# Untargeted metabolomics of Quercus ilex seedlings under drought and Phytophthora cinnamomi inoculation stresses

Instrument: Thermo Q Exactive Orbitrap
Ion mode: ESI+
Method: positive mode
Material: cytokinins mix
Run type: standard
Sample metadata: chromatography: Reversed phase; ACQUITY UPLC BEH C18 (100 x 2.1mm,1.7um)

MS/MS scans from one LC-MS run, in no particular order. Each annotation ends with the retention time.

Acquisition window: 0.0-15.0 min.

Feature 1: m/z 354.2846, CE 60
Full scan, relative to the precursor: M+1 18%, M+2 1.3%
Low (<5%): 89.0595 [C4H9O2+]
Mid (5-20%): 57.0700 [C4H9+] 101.0960 [C6H13O+]
High (20-50%): 87.0440 [C4H7O2+]
Top (>50%): 103.0753 [C5H11O2+] 59.0492 [C3H7O+]
Result: C17H40NO6+; most likely C17H36O6 as [M+NH4]+. No structure assigned. Likely class: Organooxygen compounds. Estimated probability 0.95. tR 8.98 min.
Possible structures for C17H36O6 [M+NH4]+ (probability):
CCCCOCCOCCOCOCCOCCOCCCC, p=0.42
something else, p=0.58

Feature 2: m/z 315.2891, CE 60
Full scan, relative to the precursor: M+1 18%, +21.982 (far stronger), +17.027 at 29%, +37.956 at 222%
High (20-50%): 93.0699 [C7H9+] 79.0541 [C6H7+] 121.1011 [C9H13+] 57.0700 [C4H9+]
Top (>50%): 69.0698 [C5H9+] 55.0543 [C4H7+] 81.0699 [C6H9+] 67.0541 [C5H7+] 95.0855 [C7H11+] 83.0855 [C6H11+]
Result: C19H39O3+; most likely C19H38O3 as [M+H]+. No structure assigned. Likely class: Fatty Acyls. Estimated probability 0.97. tR 10.56 min.
Possible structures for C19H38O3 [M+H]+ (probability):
methyl (9R)-9-hydroxyoctadecanoate, CCCCCCCCCC(O)CCCCCCCC(=O)OC, p=0.05
methyl 11-hydroxyoctadecanoate, CCCCCCCC(O)CCCCCCCCCC(=O)OC, p=0.04
methyl 10-hydroxyoctadecanoate, CCCCCCCCC(O)CCCCCCCCC(=O)OC, p=0.04
methyl 8-hydroxyoctadecanoate, CCCCCCCCCCC(O)CCCCCCC(=O)OC, p=0.04
something else, p=0.83

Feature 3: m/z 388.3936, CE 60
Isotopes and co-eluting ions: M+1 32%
Mid (5-20%): 296.3310 [C20H42N+] 65.0385 [C5H5+]
High (20-50%): 388.3935 [C27H50N+ precursor] 58.0652 [C3H8N+]
Top (>50%): 91.0541 [C7H7+]
Result: Ion formula C27H50N+; adduct and structure open. Likely class: Benzene and substituted derivatives. Estimated probability 1.00. tR 10.21 min.

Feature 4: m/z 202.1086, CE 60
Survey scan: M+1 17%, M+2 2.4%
Mid (5-20%): 159.0664 [C8H7N4+] 65.0385 [C5H5+] 137.0457 135.0663 [C6H7N4+] 175.0977 [C9H11N4+]
High (20-50%): 119.0352 [C5H3N4+] 67.0542 [C5H7+] 136.0617 [C5H6N5+]
Top (>50%): 202.1087 [C10H12N5+ precursor] 185.0821 [C10H9N4+]
Result: Ion formula C10H12N5+; adduct and structure open. Likely class: Imidazopyrimidines. Estimated probability 1.00. tR 3.07 min.
Possible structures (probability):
Zeatin, CC(=CCNc1nc[nH]c2ncnc1-2)CO as [M+H-H2O]+, p=0.23
N-(3-methylbuta-1,3-dienyl)-7H-purin-6-amine, C=C(C)C=CNc1ncnc2nc[nH]c12 as [M+H]+, p=0.20
something else, p=0.57

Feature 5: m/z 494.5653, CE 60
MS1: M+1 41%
Low (<5%): 71.0854 [C5H11+] 54.9520 54.9489 85.1011 [C6H13+] 242.2836 [C16H36N+] 268.3000 [C18H38N+]
Mid (5-20%): 58.0652 [C3H8N+] 57.0700 [C4H9+] 270.3153 [C18H40N+]
Top (>50%): 494.5657 [C34H72N+ precursor]
Result: Ion formula C34H72N+; adduct and structure open. Likely class: Organonitrogen compounds. Estimated probability 1.00. tR 10.90 min.

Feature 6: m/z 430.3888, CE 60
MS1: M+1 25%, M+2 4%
Mid (5-20%): 57.0700 [C4H9+] 312.2979 71.0855 [C5H11+] 90.9765 430.3889 [C25H52NO4+ precursor]
Top (>50%): 311.2945 [C20H39O2+]
Result: Ion formula C25H52NO4+; adduct and structure open. Likely class: Fatty Acyls. Estimated probability 0.93. tR 10.21 min.
Possible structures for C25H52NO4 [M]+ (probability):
bis(2-hydroxyethyl)-methyl-(2-octadecanoyloxyethyl)azanium, CCCCCCCCCCCCCCCCCC(=O)OCC[N+](C)(CCO)CCO, p=0.36
something else, p=0.64

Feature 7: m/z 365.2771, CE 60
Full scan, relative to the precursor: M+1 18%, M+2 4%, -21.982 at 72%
Mid (5-20%): 95.0854 [C7H11+] 84.9596 71.0856 [C5H11+] 58.0651 [C3H8N+]
High (20-50%): 240.2313 [C15H30NO+] 365.2774 [C19H38N2NaO3+ precursor] 57.0700 [C4H9+]
Top (>50%): 307.2718 [C17H36N2NaO+] 262.2145 [C15H29NNaO+] 126.0526 [C4H9NNaO2+]
Result: [M+Na]+ of C19H38N2O3: Lauramidopropyl betaine, CCCCCCCCCCCC(=O)NCCC[N+](C)(C)CC(=O)[O-], or an isomer much like it. Likely class: Carboxylic acids and derivatives. Estimated probability 0.91. tR 9.24 min.
Possible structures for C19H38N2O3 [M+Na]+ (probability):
Lauramidopropyl betaine, CCCCCCCCCCCC(=O)NCCC[N+](C)(C)CC(=O)[O-], p=0.91
something else, p=0.09

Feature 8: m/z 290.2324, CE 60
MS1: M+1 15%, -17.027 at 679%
High (20-50%): 79.0542 [C6H7+] 81.0698 [C6H9+] 55.0543 [C4H7+] 95.0856 [C7H11+]
Top (>50%): 139.1118 [C9H15O+] 69.0698 [C5H9+] 121.1012 [C9H13+] 203.1278 [C10H19O4+] 217.1430 [C11H21O4+] 93.0698 [C7H9+]
Result: Ion formula C15H32NO4+; adduct and structure open. Likely class: Fatty Acyls. Estimated probability 0.98. tR 9.76 min.

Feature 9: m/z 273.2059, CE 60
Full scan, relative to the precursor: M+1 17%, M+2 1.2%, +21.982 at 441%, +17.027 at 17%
High (20-50%): 81.0698 [C6H9+] 79.0541 [C6H7+] 95.0854 [C7H11+] 55.0543 [C4H7+] 203.1277 [C10H19O4+] 97.1011 [C7H13+]
Top (>50%): 139.1117 [C9H15O+] 69.0698 [C5H9+] 121.1011 [C9H13+] 93.0698 [C7H9+]
Result: C15H29O4+; most likely C15H28O4 as [M+H]+. No structure assigned. Likely class: Fatty Acyls. Estimated probability 0.99. tR 9.74 min.
Possible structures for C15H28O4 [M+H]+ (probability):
10-O-butyl 1-O-methyl decanedioate, CCCCOC(=O)CCCCCCCCC(=O)OC, p=0.48
something else, p=0.52

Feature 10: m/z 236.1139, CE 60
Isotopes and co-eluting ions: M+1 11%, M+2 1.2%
Low (<5%): 200.0939 [C10H10N5+] 190.9252 137.0458 [C5H5N4O+] 55.9346
Mid (5-20%): 218.1031 [C10H12N5O+] 119.0352 [C5H3N4+] 55.0545 [C4H7+] 83.0490 [C5H7O+]
High (20-50%): 236.1139 [C10H14N5O2+ precursor]
Top (>50%): 136.0618 [C5H6N5+]
Result: C10H14N5O2+; most likely C10H13N5O2 as [M+H]+. No structure assigned. Likely class: Imidazopyrimidines. Estimated probability 0.99. tR 1.25 min.

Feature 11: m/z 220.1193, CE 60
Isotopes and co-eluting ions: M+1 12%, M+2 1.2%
Low (<5%): 185.0820 [C10H9N4+]
Mid (5-20%): 119.0351 [C5H3N4+] 148.0616 [C6H6N5+] 202.1085 [C10H12N5+] 137.0456
High (20-50%): 220.1191 [C10H14N5O+ precursor]
Top (>50%): 136.0617 [C5H6N5+ protonated adenine]
Result: Putatively Zeatin (C10H13N5O, [M+H]+): CC(=CCNc1ncnc2nc[nH]c12)CO. Compound class: Organoheterocyclic compounds / Imidazopyrimidines. tR 3.04 min.

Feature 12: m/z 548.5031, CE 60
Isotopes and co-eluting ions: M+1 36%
Low (<5%): 121.0647 [C8H9O+]
Mid (5-20%): 163.1116 [C11H15O+] 57.0700 [C4H9+] 147.0804 [C10H11O+]
High (20-50%): 149.0597 [C9H9O2+]
Top (>50%): 107.0491 [C7H7O+]
Result: Ion formula C35H66NO3+; adduct and structure open. Likely class: Fatty Acyls. Estimated probability 0.99. tR 12.70 min.

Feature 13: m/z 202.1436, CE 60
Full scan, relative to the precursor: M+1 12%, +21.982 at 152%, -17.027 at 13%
High (20-50%): 107.0855 [C8H11+] 102.0914 [C5H12NO+] 153.0913 [C9H13O2+] 135.0806 [C9H11O+]
Top (>50%): 170.1175 [C9H16NO2+] 55.0544 [C4H7+] 97.1011 [C7H13+] 125.0961 [C8H13O+] 79.0543 [C6H7+] 83.0854 [C6H11+]
Result: C10H20NO3+; most likely C10H19NO3 as [M+H]+. No structure assigned. Estimated probability 0.92. tR 6.15 min.
Possible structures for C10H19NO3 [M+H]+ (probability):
methyl 9-amino-9-oxononanoate, COC(=O)CCCCCCCC(N)=O, p=0.18
something else, p=0.82

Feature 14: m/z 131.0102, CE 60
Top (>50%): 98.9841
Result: Ion formula C6H4NaO2+; adduct and structure open. This ion alone may not settle the call. Estimated probability 0.94. tR 0.15 min.

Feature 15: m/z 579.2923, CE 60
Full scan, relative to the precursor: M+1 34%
Mid (5-20%): 302.1444
Top (>50%): 301.1411 [C16H22NaO4+]
Result: Ion formula C32H44NaO8+; adduct and structure open. Estimated probability 0.91. tR 9.50 min.

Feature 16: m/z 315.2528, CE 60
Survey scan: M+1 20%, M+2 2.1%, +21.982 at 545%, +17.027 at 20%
High (20-50%): 81.0698 [C6H9+] 79.0541 [C6H7+] 55.0544 [C4H7+] 95.0854 [C7H11+] 67.0542 [C5H7+]
Top (>50%): 139.1116 [C9H15O+] 69.0698 [C5H9+] 121.1011 [C9H13+] 203.1278 [C10H19O4+] 93.0698 [C7H9+]
Result: Neutral formula C18H34O4 ([M+H]+); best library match Dibutyl sebacate, SMILES CCCCOC(=O)CCCCCCCCC(=O)OCCCC. (Lipids and lipid-like molecules / Fatty Acyls). tR 10.42 min.

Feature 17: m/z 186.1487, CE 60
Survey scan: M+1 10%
High (20-50%): 109.1012 [C8H13+] 71.0491 [C4H7O+] 109.9587 137.0960 [C9H13O+] 91.0542 [C7H7+] 118.9673 93.0700 [C7H9+]
Top (>50%): 67.0542 [C5H7+] 95.0855 [C7H11+] 186.1490 [C10H20NO2+ precursor]
Result: C10H20NO2+; most likely C10H19NO2 as [M+H]+. No structure assigned. Estimated probability 0.98. tR 6.47 min.

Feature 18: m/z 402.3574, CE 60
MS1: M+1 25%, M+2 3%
Low (<5%): 129.0184
Mid (5-20%): 57.0700 [C4H9+] 284.2664 71.0854 [C5H11+] 402.3569 [C23H48NO4+ precursor]
Top (>50%): 283.2632 [C18H35O2+]
Result: Ion formula C23H48NO4+; adduct and structure open. Estimated probability 0.99. tR 9.90 min.
Possible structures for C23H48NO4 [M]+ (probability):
2-hexadecanoyloxyethyl-bis(2-hydroxyethyl)-methylazanium, CCCCCCCCCCCCCCCC(=O)OCC[N+](C)(CCO)CCO, p=0.37
something else, p=0.63

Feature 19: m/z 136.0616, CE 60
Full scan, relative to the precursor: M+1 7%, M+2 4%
Low (<5%): 55.9345 92.0241 [C4H2N3+] 90.9477 94.0398 [C4H4N3+] 104.9634 67.0290 [C3H3N2+]
Mid (5-20%): 109.0106 72.9371
High (20-50%): 119.0352 [C5H3N4+]
Top (>50%): 136.0618 [C5H6N5+ precursor]
Result: Ion formula C5H6N5+; adduct and structure open. May be an in-source fragment. Estimated probability 0.92. tR 3.05 min.

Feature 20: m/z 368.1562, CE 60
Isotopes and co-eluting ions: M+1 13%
Low (<5%): 200.0926
Mid (5-20%): 119.0353 [C5H3N4+] 218.1039 [C10H12N5O+] 83.0491 [C5H7O+] 55.0545 [C4H7+]
Top (>50%): 136.0618 [C5H6N5+] 236.1142 [C10H14N5O2+]
Result: C15H22N5O6+; most likely C15H21N5O6 as [M+H]+. No structure assigned. Likely class: Purine nucleosides. Estimated probability 0.95. tR 3.20 min.
Possible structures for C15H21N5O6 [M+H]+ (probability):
O=C(O)CCCCNc1ncnc2c1ncn2C1OC(CO)C(O)C1O, p=0.22
CC(CCNc1ncnc2c1ncn2C1OC(CO)C(O)C1O)C(=O)O (in silico), p=0.16
something else, p=0.62

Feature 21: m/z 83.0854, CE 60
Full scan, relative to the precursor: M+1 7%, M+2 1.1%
Mid (5-20%): 83.0854 [C6H11+ precursor] 53.0387 [C4H5+]
Top (>50%): 55.0544 [C4H7+]
Result: Ion formula C6H11+; adduct and structure open. Estimated probability 0.99. tR 6.06 min.

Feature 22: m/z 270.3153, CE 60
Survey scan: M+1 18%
Low (<5%): 98.9837 263.7548 235.1728 195.8279
Mid (5-20%): 84.9596 56.9650
High (20-50%): 71.0855 [C5H11+] 85.1010 [C6H13+]
Top (>50%): 57.0700 [C4H9+] 270.3154 [C18H40N+ precursor]
Result: Ion formula C18H40N+; adduct and structure open. Likely class: Organonitrogen compounds. Estimated probability 1.00. tR 10.18 min.

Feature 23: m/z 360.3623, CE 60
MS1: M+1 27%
Mid (5-20%): 268.2997 [C18H38N+] 65.0385 [C5H5+]
High (20-50%): 360.3622 [C25H46N+ precursor] 58.0652 [C3H8N+]
Top (>50%): 91.0542 [C7H7+]
Result: Ion formula C25H46N+; adduct and structure open. Likely class: Benzene and substituted derivatives. Estimated probability 1.00. tR 9.93 min.

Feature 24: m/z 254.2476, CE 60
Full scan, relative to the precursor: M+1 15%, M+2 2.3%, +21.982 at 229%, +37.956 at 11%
High (20-50%): 97.1012 [C7H13+] 57.0700 [C4H9+] 81.0698 [C6H9+] 95.0854 [C7H11+] 100.0755 [C5H10NO+] 121.1014 [C9H13+] 186.9122
Top (>50%): 69.0698 [C5H9+] 83.0854 [C6H11+] 55.0543 [C4H7+]
Result: Ion formula C16H32NO+; adduct and structure open. Estimated probability 1.00. tR 10.34 min.

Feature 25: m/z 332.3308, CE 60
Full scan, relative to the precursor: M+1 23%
Low (<5%): 65.0384 [C5H5+]
Mid (5-20%): 58.0652 [C3H8N+] 240.2687 [C16H34N+] 301.1398
High (20-50%): 332.3309 [C23H42N+ precursor]
Top (>50%): 91.0542 [C7H7+]
Result: Ion formula C23H42N+; adduct and structure open. Likely class: Benzene and substituted derivatives. Estimated probability 1.00. tR 9.56 min.

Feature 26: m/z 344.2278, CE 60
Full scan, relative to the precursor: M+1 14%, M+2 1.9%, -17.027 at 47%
Low (<5%): 116.1134
Mid (5-20%): 232.9569 220.2371 87.0445 [C4H7O2+]
High (20-50%): 133.0857 [C6H13O3+]
Top (>50%): 89.0597 [C4H9O2+]
Result: C14H30O8, seen as [M+NH4]+; assigned to heptaethylene glycol, OCCOCCOCCOCCOCCOCCOCCO. Likely class: Organooxygen compounds. Estimated probability 0.92. tR 4.38 min.
Possible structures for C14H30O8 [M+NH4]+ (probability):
heptaethylene glycol, OCCOCCOCCOCCOCCOCCOCCO, p=0.92
something else, p=0.08

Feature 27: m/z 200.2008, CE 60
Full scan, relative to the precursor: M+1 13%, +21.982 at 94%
Mid (5-20%): 154.9416 57.0700 [C4H9+] 172.9523 136.9310 102.0913 [C5H12NO+] 74.0600 [C3H8NO+] 108.9592 60.9382
High (20-50%): 88.0756 [C4H10NO+]
Top (>50%): 200.2009 [C12H26NO+ precursor]
Result: C12H26NO+; most likely C12H25NO as [M+H]+. No structure assigned. Estimated probability 1.00. tR 9.61 min.
Possible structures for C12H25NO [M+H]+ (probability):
Dodecanamide, CCCCCCCCCCCC(N)=O, p=0.46
something else, p=0.54
